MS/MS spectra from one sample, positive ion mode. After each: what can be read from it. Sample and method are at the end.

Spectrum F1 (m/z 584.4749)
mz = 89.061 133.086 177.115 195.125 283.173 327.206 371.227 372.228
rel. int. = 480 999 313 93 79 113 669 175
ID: Composition C30H66NO9+; not identified further. Class: Organooxygen compounds. (p = 0.97). Retention time: 8.5 min.

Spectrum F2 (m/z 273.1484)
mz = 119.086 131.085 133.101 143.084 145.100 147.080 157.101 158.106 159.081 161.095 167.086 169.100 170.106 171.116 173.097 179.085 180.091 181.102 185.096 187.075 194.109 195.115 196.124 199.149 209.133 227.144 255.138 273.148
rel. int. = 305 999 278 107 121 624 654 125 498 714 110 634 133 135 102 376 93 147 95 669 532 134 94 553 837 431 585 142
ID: Composition C17H21O3+; not identified further. (p = 1.00). Retention time: 8.3 min.

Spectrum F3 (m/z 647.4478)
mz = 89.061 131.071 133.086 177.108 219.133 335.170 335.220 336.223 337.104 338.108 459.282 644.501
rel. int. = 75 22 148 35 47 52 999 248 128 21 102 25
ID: Composition C36H64NaO8+; not identified further. (p = 0.98). Retention time: 7.7 min.

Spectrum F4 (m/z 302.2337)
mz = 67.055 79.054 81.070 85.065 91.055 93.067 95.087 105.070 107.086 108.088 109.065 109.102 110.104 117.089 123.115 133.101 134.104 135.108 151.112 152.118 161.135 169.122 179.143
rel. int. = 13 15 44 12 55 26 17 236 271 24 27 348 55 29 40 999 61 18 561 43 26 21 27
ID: Ion C16H32NO4+, likely [M+NH4]+ of C16H28O4; structure open. (p = 0.91). Retention time: 7.0 min.

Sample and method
Source given for the study: food metagenome
Mass spectrometer: maXis
Material: food
Method: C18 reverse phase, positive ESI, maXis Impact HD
Dataset: GFOP - Food - Plate1-26;28
